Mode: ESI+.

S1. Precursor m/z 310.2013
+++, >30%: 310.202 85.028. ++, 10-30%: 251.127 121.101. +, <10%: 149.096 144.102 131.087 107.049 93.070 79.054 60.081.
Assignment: [M+H]+ of CAR 10:3, C17H27NO4 (rule-based lipid annotation). The chain is known only by its carbons and double bonds. Eluted at 9.3 min. CE 32.

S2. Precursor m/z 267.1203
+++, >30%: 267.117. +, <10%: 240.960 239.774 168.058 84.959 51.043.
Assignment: No annotation. Eluted at 9.6 min. CE 32.

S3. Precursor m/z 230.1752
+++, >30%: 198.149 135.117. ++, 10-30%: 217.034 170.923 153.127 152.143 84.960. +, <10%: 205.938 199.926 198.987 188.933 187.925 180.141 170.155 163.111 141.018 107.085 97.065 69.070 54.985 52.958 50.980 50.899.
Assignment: Ion formula C12H24NO3+; adduct and structure open. Estimated probability 0.98. Eluted at 9.8 min. CE 32.

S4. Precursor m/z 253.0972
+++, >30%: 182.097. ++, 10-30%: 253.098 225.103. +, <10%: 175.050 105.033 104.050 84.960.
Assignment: Neutral formula C15H12N2O2 ([M+H]+); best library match phenytoin, SMILES O=C1NC(=O)C(c2ccccc2)(c2ccccc2)N1. No standard was run, so an isomer is possible. Eluted at 9.9 min. CE 32.

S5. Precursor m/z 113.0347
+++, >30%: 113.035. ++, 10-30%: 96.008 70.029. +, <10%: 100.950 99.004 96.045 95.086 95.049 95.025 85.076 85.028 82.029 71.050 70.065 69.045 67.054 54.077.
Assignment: Likely formula C4H4N2O2 ([M+H]+, ion C4H5N2O2+). Estimated probability 0.99. Eluted at 9.2 min. CE 32.
Ranked candidates for C4H4N2O2 [M+H]+: Uracil, O=c1cc[nH]c(=O)[nH]1, p=0.48 | other, p=0.52

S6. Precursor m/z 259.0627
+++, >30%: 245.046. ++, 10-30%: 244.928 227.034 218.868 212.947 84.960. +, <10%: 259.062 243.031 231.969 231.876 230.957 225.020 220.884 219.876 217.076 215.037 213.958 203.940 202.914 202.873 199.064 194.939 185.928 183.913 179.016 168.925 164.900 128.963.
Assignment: Not annotated. Eluted at 9.6 min. CE 32.

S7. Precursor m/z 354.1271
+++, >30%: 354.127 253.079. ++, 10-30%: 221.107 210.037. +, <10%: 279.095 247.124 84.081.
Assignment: Likely formula C19H19N3O2S ([M+H]+, ion C19H20N3O2S+). Estimated probability 0.99. Eluted at 9.7 min. CE 32.
Ranked candidates for C19H19N3O2S [M+H]+: O=C(O)CN1CCN(C2=Nc3ccccc3Sc3ccccc32)CC1 (in silico), p=0.20 | other, p=0.80

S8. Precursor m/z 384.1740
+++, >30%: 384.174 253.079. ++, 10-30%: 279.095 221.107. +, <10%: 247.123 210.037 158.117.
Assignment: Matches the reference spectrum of Quetiapine. Formula C21H25N3O2S, ion [M+H]+, structure C(O)COCCN1CCN(C2=Nc3ccccc3Sc3ccccc32)CC1. Eluted at 9.1 min. CE 32.

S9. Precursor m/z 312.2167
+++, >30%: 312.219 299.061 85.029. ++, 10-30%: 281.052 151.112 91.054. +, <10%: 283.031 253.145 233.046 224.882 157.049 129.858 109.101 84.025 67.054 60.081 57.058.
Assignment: [M+H]+ of CAR 10:2, C17H29NO4 (rule-based lipid annotation). Eluted at 9.7 min. CE 32.

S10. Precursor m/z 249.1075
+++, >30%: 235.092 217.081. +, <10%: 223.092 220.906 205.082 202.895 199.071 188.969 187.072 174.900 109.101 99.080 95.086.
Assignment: Ion formula C8H14N6NaO2+; adduct and structure open. Another ion of the same compound would help confirm this. Estimated probability 0.94. Eluted at 9.3 min. CE 32.

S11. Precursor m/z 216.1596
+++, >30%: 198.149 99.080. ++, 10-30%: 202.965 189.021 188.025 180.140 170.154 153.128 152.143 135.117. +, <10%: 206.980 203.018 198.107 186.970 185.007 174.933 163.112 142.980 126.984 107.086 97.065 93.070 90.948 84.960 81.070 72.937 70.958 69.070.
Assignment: Likely formula C11H21NO3 ([M+H]+, ion C11H22NO3+). Estimated probability 0.95. Eluted at 9.8 min. CE 32.

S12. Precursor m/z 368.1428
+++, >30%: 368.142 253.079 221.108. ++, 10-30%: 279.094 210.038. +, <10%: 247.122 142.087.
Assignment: Likely formula C20H21N3O2S ([M+H]+, ion C20H22N3O2S+). Estimated probability 0.98. Eluted at 9.8 min. CE 32.
Ranked candidates for C20H21N3O2S [M+H]+: O=C(O)CCN1CCN(C2=Nc3ccccc3Sc3ccccc32)CC1, p=0.36 | COC(=O)CN1CCN(C2=Nc3ccccc3Sc3ccccc32)CC1 (in silico), p=0.14 | other, p=0.50

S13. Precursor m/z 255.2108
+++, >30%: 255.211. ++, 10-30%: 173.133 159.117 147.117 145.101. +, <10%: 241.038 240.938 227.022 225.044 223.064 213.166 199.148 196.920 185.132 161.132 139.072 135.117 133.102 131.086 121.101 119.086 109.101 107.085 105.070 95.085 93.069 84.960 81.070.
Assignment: Ion formula C19H27+; adduct and structure open. Estimated probability 1.00. Eluted at 9.5 min. CE 32.

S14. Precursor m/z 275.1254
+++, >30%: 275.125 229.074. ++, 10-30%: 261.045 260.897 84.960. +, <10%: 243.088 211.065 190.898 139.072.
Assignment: Unassigned. Eluted at 9.6 min. CE 32.

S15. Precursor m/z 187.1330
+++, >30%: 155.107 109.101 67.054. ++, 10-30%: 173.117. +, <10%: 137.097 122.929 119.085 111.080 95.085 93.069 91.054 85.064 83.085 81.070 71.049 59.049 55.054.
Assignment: Likely formula C10H18O3 ([M+H]+, ion C10H19O3+). Estimated probability 0.99. Eluted at 9.3 min. CE 32.
Ranked candidates for C10H18O3 [M+H]+: Methyl 9-oxononanoate, COC(=O)CCCCCCCC=O, p=0.31 | other, p=0.69

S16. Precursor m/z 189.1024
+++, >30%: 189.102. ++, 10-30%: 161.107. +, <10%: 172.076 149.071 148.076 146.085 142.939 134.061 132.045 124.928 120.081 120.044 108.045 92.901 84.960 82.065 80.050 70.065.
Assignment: Best ion formula, uncertain: C11H13N2O+. Estimated probability 0.76. Eluted at 9.7 min. CE 32.

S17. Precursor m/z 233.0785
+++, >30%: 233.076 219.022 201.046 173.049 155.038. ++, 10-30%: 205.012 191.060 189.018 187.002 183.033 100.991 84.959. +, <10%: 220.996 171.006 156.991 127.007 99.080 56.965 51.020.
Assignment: Not annotated. Eluted at 9.7 min. CE 32.

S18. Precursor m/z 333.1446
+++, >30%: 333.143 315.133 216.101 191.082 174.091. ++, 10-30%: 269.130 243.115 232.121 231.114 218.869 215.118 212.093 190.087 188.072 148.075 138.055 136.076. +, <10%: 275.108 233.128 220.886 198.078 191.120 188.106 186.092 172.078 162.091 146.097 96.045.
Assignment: Likely formula C17H20N2O5 ([M+H]+, ion C17H21N2O5+). Estimated probability 0.86. Eluted at 9.4 min. CE 32.

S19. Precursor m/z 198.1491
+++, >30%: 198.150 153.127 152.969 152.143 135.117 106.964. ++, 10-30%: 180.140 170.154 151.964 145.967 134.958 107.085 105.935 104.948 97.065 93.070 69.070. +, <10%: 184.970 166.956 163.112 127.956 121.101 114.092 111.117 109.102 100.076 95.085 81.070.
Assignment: Ion formula C11H20NO2+; adduct and structure open. Another ion of the same compound would help confirm this. Estimated probability 0.98. Eluted at 9.8 min. CE 32.

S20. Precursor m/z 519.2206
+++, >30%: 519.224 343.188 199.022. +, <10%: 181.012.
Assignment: Likely formula C25H36O10 ([M+Na]+, ion C25H36NaO10+). Estimated probability 0.92. Eluted at 9.7 min. CE 32.

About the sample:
Source: Homo sapiens
Instrument: Thermo Q Exactive HF-X Orbitrap
Preparation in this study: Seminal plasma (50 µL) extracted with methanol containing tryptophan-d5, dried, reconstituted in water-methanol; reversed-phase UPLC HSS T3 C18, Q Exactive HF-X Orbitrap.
Material: NIST SRM 1950 blood plasma
Run type: standard
Run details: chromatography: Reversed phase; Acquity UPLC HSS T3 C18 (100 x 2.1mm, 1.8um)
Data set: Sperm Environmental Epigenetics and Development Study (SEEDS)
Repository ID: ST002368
